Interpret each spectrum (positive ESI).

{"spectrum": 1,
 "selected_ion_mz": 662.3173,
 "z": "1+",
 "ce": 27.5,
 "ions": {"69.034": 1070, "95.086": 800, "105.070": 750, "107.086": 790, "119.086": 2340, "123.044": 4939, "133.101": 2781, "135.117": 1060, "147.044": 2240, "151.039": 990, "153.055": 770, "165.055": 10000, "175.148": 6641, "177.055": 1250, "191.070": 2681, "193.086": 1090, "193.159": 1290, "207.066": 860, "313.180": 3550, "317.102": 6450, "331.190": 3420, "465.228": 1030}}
C34H48NO12+; most likely C34H44O12 as [M+NH4]+. No structure assigned. Confidence 0.98.
Peak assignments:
- 69.034 = C4H5O+
- 95.086 = C7H11+
- 105.070 = C8H9+
- 107.086 = C8H11+
- 119.086 = C9H11+
- 123.044 = C7H7O2+
- 133.101 = C10H13+
- 135.117 = C10H15+
- 147.044 = C9H7O2+
- 151.039 = C8H7O3+
- 153.055 = C8H9O3+
- 165.055 = C9H9O3+
- 175.148 = C13H19+
- 177.055 = C10H9O3+
- 191.070 = C11H11O3+
- 193.086 = C11H13O3+
- 193.159 = C13H21O+
- 207.066 = C11H11O4+
- 313.180 = C20H25O3+
- 317.102 = C17H17O6+
- 331.190 = C20H27O4+
- 465.228 = C28H33O6+

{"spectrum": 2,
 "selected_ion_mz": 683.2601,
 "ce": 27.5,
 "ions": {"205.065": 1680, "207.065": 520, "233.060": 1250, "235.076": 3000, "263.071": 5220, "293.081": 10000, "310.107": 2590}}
No confident match or formula.

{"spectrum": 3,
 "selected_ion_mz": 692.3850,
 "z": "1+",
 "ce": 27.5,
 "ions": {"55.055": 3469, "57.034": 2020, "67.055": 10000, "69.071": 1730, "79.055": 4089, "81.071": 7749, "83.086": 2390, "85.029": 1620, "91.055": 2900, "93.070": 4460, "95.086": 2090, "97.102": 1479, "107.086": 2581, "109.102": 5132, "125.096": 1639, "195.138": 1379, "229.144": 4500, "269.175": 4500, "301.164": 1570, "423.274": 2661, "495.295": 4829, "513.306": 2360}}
C33H58NO14+; most likely C33H54O14 as [M+NH4]+. No structure assigned. Confidence 0.95.
Peak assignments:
- 55.055 = C4H7+
- 57.034 = C3H5O+
- 67.055 = C5H7+
- 69.071 = C5H9+
- 79.055 = C6H7+
- 81.071 = C6H9+
- 83.086 = C6H11+
- 85.029 = C4H5O2+
- 91.055 = C7H7+
- 93.070 = C7H9+
- 95.086 = C7H11+
- 97.102 = C7H13+
- 107.086 = C8H11+
- 109.102 = C8H13+
- 125.096 = C8H13O+
- 195.138 = C12H19O2+
- 229.144 = C12H21O4+
- 269.175 = C15H25O4+
- 301.164 = C15H25O6+
- 423.274 = C24H39O6+
- 495.295 = C27H43O8+
- 513.306 = C27H45O9+

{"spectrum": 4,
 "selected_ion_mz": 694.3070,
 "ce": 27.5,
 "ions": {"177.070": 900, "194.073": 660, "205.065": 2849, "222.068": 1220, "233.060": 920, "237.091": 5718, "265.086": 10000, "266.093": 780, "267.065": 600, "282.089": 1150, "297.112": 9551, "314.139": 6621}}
No annotation.

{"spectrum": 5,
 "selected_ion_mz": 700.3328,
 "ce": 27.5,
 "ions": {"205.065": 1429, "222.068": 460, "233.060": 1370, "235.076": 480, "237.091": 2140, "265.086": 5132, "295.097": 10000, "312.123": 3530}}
Unassigned.

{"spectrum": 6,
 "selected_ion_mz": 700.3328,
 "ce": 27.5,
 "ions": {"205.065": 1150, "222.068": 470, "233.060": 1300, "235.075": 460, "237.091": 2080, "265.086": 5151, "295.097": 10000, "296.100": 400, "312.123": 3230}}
No confident match or formula.

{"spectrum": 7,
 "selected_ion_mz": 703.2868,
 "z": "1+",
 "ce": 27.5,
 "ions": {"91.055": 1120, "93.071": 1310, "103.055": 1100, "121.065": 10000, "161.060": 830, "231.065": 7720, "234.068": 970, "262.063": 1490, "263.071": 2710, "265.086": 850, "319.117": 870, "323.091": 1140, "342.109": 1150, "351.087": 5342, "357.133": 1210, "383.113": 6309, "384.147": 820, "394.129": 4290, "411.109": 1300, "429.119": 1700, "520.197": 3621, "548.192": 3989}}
C38H43N2O11+; most likely C38H42N2O11 as [M+H]+. No structure assigned. Confidence 0.92.
Peak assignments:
- 91.055 = C7H7+
- 93.071 = C7H9+
- 103.055 = C8H7+
- 121.065 = C8H9O+
- 161.060 = C10H9O2+
- 231.065 = C13H11O4+
- 262.063 = C17H10O3+•
- 263.071 = C17H11O3+
- 265.086 = C17H13O3+
- 351.087 = C20H15O6+
- 357.133 = C20H21O6+
- 383.113 = C21H19O7+
- 394.129 = C22H20NO6+
- 411.109 = C22H19O8+
- 429.119 = C22H21O9+
- 520.197 = C29H30NO8+
- 548.192 = C30H30NO9+

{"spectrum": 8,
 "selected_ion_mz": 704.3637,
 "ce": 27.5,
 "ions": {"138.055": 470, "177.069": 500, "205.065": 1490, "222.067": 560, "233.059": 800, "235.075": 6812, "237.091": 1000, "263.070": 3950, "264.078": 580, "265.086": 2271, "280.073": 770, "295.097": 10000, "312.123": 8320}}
No annotation.

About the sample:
Study organism: Laurus nobilis
Acquired on: Q Exactive
Data set: Reference metabolome of Laurus nobilis, several tissues, redundant spectra removed
